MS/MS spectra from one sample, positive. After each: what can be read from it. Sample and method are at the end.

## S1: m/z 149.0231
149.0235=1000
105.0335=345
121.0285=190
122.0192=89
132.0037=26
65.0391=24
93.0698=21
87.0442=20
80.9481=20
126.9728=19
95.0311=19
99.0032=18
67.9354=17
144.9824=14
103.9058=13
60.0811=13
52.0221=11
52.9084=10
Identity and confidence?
Main product ions: 121.0285 C7H5O2+, 105.0335 C7H5O+, 65.0391 C5H5+. Composition C8H5O3+; not identified further. It comes off at 5.2 min.

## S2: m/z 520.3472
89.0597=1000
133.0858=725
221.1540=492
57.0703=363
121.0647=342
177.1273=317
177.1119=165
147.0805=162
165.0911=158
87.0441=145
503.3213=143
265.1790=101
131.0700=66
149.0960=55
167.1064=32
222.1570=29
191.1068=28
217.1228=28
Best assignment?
Main product ions: 133.0858 C6H13O3+, 89.0597 C4H9O2+. Likely formula C26H46O9 ([M+NH4]+, ion C26H50NO9+). It comes off at 5.3 min.

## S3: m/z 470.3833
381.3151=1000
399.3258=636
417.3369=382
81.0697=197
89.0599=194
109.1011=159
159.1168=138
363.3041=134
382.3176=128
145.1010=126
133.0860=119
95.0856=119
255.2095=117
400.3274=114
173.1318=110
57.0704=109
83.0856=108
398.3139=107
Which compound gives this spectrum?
Fragments: 417.3369 C27H45O3+, 399.3258 C27H43O2+, 381.3151 C27H41O+. Likely formula C27H48O5 ([M+NH4]+, ion C27H52NO5+). Class: Steroids and steroid derivatives. It comes off at 5.1 min.

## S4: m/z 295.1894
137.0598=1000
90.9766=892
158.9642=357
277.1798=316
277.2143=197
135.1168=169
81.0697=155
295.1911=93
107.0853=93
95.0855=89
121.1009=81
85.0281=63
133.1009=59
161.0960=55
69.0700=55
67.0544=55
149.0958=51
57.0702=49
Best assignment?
Fragment formulas: 277.1798 C17H25O3+, 137.0598 C8H9O2+, 135.1168 C10H15+, 107.0853 C8H11+, 95.0855 C7H11+, 81.0697 C6H9+. Composition C17H27O4+; not identified further. It comes off at 5.0 min.

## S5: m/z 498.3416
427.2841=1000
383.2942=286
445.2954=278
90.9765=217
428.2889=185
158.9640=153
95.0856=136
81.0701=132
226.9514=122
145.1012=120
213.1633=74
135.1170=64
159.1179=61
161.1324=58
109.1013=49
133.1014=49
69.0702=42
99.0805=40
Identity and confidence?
Assigned ions: 427.2841 C27H39O4+, 383.2942 C26H39O2+. Likely formula C27H44O7 ([M+NH4]+, ion C27H48NO7+). Class: Steroids and steroid derivatives. It comes off at 5.1 min.
Ranked candidates for C27H44O7 [M+NH4]+: CC(CCCC(C(=O)O)C(=O)O)C1CCC2C3C(O)CC4CC(O)CCC4(C)C3CC(O)C12C (in silico): 13%; none of these: 87%

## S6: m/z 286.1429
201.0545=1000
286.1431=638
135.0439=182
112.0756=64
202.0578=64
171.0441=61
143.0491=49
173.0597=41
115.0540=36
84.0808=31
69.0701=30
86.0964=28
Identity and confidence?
The precursor loses C5H11N (piperidine) to 201.0545. Level 2: Piperine | C17H19NO3 | [M+H]+ | C(=O)(C=CC=Cc1ccc2c(c1)OCO2)N1CCCCC1. (Alkaloids and derivatives). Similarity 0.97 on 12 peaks. It comes off at 5.3 min.

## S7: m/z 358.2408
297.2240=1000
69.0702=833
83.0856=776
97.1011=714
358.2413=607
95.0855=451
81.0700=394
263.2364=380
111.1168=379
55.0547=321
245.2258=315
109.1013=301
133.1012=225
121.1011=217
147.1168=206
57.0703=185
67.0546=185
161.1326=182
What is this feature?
Peaks explained: 297.2240 C18H33OS+, 69.0702 C5H9+. C19H36NO3S+ fits the precursor and fragments; [M+H]+ of C19H35NO3S. Structure not assigned. It comes off at 5.1 min.

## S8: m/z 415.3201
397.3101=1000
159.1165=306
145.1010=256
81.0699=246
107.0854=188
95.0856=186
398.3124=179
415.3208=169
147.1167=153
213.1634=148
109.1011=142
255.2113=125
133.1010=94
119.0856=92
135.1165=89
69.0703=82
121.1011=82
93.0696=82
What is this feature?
Peaks explained: 397.3101 C27H41O2+, 159.1165 C12H15+, 145.1010 C11H13+. Composition C27H43O3+; not identified further. Class: Steroids and steroid derivatives. It comes off at 5.1 min.

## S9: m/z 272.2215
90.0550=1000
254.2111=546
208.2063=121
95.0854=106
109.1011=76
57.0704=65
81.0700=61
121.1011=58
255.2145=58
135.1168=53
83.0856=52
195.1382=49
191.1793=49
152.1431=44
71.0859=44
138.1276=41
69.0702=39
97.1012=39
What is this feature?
Fragments: 254.2111 C15H28NO2+, 208.2063 C14H26N+, 109.1011 C8H13+, 95.0854 C7H11+, 90.0550 C3H8NO2+, 57.0704 C4H9+. Likely formula C15H29NO3 ([M+H]+, ion C15H30NO3+). It comes off at 5.1 min.

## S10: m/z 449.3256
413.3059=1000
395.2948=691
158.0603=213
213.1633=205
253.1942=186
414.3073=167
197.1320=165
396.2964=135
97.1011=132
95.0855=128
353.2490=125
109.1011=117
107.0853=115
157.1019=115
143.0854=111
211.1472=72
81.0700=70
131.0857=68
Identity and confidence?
Fragments: 413.3059 C27H41O3+, 395.2948 C27H39O2+, 213.1633 C16H21+. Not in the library, but it fragments like trihydroxycholestanoic acid (CC(CCCC(C)C1CCC2C3C(O)CC4CC(O)CCC4(C)C3CC(O)C12C)C(=O)O) offset by -2.0157 = -H2. Ion C27H45O5+, neutral C27H44O5. The formula is firmer than the structure. It comes off at 5.0 min.

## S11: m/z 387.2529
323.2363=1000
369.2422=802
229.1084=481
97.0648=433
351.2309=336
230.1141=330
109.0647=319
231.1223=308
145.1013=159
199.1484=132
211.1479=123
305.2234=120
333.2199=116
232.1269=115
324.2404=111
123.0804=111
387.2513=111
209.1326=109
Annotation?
Assigned ions: 369.2422 C24H33O3+, 323.2363 C23H31O+. Likely formula C24H34O4 ([M+H]+, ion C24H35O4+). Class: Steroids and steroid derivatives. It comes off at 5.1 min.
Ranked candidates for C24H34O4 [M+H]+: 3,12-Dioxochol-4-en-24-oic Acid, CC(CCC(=O)O)C1CCC2C3CCC4=CC(=O)CCC4(C)C3CC(=O)C12C: 39%; none of these: 61%

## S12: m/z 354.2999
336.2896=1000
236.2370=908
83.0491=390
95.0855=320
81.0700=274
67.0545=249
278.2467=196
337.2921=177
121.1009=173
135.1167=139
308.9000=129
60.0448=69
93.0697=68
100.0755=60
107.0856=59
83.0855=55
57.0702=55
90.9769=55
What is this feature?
Likely formula C21H39NO3 ([M+H]+, ion C21H40NO3+). It comes off at 5.1 min.

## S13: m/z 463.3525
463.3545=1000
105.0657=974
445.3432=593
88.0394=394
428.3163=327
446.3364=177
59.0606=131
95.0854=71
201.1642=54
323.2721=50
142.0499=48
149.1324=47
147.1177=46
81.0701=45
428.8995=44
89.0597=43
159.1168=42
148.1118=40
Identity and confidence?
Fragment formulas: 445.3432 C27H45N2O3+, 105.0657 C3H9N2O2+, 88.0394 C3H6NO2+. Composition C27H47N2O4+; not identified further. Class: Steroids and steroid derivatives. It comes off at 5.0 min.

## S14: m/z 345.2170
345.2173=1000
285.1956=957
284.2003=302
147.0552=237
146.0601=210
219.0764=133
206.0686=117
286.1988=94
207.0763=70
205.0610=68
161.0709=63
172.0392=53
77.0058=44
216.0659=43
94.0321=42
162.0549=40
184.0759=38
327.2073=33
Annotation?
Fragment formulas: 285.1956 C18H25N2O+, 284.2003 C19H26NO+. Likely formula C20H28N2O3 ([M+H]+, ion C20H29N2O3+). It comes off at 5.1 min.

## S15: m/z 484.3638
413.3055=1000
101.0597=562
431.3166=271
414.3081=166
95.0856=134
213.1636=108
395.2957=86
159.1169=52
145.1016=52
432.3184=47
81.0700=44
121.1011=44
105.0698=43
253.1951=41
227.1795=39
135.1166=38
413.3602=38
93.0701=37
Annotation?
Assigned ions: 431.3166 C27H43O4+, 413.3055 C27H41O3+, 101.0597 C5H9O2+. Likely formula C27H46O6 ([M+NH4]+, ion C27H50NO6+). Class: Steroids and steroid derivatives. It comes off at 5.0 min.
Ranked candidates for C27H46O6 [M+NH4]+: CC(CCC(O)C(C)C(=O)O)C1CCC2C3C(O)CC4CC(O)CCC4(C)C3CC(O)C12C: 13%; CC(CCCC(C)(O)C(=O)O)C1CCC2C3C(O)CC4CC(O)CCC4(C)C3CC(O)C12C: 11%; CC(CCC(O)C(C)C(=O)O)C1C(O)CC2C3C(O)CC4CC(O)CCC4(C)C3CCC21C: 3%; none of these: 73%

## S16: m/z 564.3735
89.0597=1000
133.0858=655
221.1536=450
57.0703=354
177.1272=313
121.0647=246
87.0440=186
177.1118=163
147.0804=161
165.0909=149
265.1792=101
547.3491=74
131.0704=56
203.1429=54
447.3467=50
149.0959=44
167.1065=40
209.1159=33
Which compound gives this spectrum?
Main product ions: 221.1536 C14H21O2+, 133.0858 C6H13O3+, 89.0597 C4H9O2+. Likely formula C28H50O10 ([M+NH4]+, ion C28H54NO10+). Class: Benzene and substituted derivatives. It comes off at 5.3 min.
Ranked candidates for C28H50O10 [M+NH4]+: CC(C)(C)c1ccc(OCCOCCOCCOCCOCCOCCOCCOCCOCCO)cc1 (in silico): 14%; none of these: 86%

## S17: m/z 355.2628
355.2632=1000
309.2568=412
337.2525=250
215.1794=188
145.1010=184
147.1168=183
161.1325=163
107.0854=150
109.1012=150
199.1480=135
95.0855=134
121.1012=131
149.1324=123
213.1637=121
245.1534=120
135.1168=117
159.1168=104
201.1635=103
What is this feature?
Fragment formulas: 337.2525 C24H33O+, 309.2568 C23H33+, 215.1794 C16H23+, 161.1325 C12H17+, 147.1168 C11H15+, 145.1010 C11H13+. Composition C24H35O2+; not identified further. Class: Steroids and steroid derivatives. It comes off at 5.2 min.

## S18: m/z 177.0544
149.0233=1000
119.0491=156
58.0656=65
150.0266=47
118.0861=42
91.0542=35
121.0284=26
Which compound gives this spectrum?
Assigned ions: 149.0233 C8H5O3+, 119.0491 C8H7O+. Composition C10H9O3+; not identified further. It comes off at 4.9 min.

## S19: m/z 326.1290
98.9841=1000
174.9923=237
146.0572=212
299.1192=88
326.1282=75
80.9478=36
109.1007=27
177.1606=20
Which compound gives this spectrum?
Unassigned. It comes off at 5.2 min.

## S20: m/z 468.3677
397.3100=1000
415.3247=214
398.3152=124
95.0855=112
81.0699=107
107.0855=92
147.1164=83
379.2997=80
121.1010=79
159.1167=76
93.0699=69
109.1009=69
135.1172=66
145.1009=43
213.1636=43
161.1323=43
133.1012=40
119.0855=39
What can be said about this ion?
Assigned ions: 397.3100 C27H41O2+, 107.0855 C8H11+, 95.0855 C7H11+, 81.0699 C6H9+. [M+NH4]+ of trihydroxycholestanoic acid (C27H46O5); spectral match. CC(CCCC(C)C1CCC2C3C(O)CC4CC(O)CCC4(C)C3CC(O)C12C)C(=O)O. (Steroids and steroid derivatives). It comes off at 5.1 min.

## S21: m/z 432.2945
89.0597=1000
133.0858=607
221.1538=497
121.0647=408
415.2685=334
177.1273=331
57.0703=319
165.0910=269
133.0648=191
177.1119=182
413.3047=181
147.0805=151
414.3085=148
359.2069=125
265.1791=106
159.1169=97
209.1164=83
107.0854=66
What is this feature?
Fragment formulas: 415.2685 C22H39O7+, 221.1538 C14H21O2+, 177.1273 C12H17O+, 133.0858 C6H13O3+, 121.0647 C8H9O+, 89.0597 C4H9O2+. Likely formula C22H38O7 ([M+NH4]+, ion C22H42NO7+). It comes off at 5.3 min.
Ranked candidates for C22H38O7 [M+NH4]+: CC(C)(C)c1ccc(OCCOCCOCCOCCOCCOCCO)cc1 (in silico): 20%; none of these: 80%

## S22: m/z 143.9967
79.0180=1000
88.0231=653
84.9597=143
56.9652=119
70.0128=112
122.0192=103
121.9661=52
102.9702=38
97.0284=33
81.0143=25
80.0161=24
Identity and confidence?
Not annotated. It comes off at 5.0 min.

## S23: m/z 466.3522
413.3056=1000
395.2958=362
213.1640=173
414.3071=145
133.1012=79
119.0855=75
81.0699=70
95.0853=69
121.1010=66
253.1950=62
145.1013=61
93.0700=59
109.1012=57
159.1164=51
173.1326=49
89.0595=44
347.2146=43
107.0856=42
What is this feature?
Fragment formulas: 413.3056 C27H41O3+, 395.2958 C27H39O2+, 213.1640 C16H21+, 133.1012 C10H13+. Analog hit: trihydroxycholestanoic acid | CC(CCCC(C)C1CCC2C3C(O)CC4CC(O)CCC4(C)C3CC(O)C12C)C(=O)O | [M+NH4]+ | delta -2.0157 | -H2. Formula C27H44O5, [M+NH4]+. The link is tentative. It comes off at 5.0 min.

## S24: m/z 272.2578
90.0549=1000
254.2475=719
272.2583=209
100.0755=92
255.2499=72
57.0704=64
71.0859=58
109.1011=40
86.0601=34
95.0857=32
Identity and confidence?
Main product ions: 254.2475 C16H32NO+, 90.0549 C3H8NO2+. Likely formula C16H33NO2 ([M+H]+, ion C16H34NO2+). Class: Carboxylic acids and derivatives. It comes off at 5.1 min.

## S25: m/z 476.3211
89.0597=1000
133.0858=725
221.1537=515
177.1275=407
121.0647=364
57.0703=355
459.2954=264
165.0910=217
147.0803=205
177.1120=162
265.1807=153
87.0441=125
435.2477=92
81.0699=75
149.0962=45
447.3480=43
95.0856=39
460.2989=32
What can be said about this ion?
Likely formula C24H42O8 ([M+NH4]+, ion C24H46NO8+). It comes off at 5.3 min.
Ranked candidates for C24H42O8 [M+NH4]+: CC(C)(C)c1ccc(OCCOCCOCCOCCOCCOCCOCCO)cc1 (in silico): 12%; CCC(C)c1ccc(OCCOCCOCCOCCOCCOCCOCCO)cc1 (in silico): 3%; none of these: 85%

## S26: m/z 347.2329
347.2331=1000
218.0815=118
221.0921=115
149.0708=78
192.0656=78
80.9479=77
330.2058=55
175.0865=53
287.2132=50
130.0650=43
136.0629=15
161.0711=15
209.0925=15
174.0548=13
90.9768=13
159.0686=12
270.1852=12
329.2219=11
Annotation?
Peaks explained: 221.0921 C11H13N2O3+, 218.0815 C12H12NO3+, 149.0708 C8H9N2O+. Likely formula C20H30N2O3 ([M+H]+, ion C20H31N2O3+). It comes off at 5.0 min.

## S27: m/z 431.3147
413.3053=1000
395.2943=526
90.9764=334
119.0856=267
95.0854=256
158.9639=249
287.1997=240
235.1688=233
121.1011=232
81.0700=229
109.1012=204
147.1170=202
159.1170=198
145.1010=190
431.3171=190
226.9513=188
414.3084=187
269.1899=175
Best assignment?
Main product ions: 413.3053 C27H41O3+, 395.2943 C27H39O2+, 119.0856 C9H11+, 95.0854 C7H11+. Composition C27H43O4+; not identified further. Class: Steroids and steroid derivatives. It comes off at 5.3 min.

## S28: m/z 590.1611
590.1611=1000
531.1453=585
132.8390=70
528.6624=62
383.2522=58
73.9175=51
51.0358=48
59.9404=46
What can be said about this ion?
Unassigned. It comes off at 5.0 min.

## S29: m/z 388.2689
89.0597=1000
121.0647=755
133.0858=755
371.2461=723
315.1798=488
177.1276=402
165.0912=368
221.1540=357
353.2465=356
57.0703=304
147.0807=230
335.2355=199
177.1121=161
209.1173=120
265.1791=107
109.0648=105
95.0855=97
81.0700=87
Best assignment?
Fragments: 315.1798 C16H27O6+, 177.1276 C12H17O+, 165.0912 C10H13O2+, 133.0858 C6H13O3+, 121.0647 C8H9O+, 89.0597 C4H9O2+. Likely formula C20H34O6 ([M+NH4]+, ion C20H38NO6+). It comes off at 5.2 min.
Ranked candidates for C20H34O6 [M+NH4]+: CC(C)(C)c1ccc(OCCOCCOCCOCCOCCO)cc1 (in silico): 16%; none of these: 84%

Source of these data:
Source: Homo sapiens
Instrument: Q Exactive
This injection: material: stool; method: C18 RP UHPLC positive, Q Exactive; treatment: stored in buffer
Title: Neurogerm Core buffer-stored samples.
Accession: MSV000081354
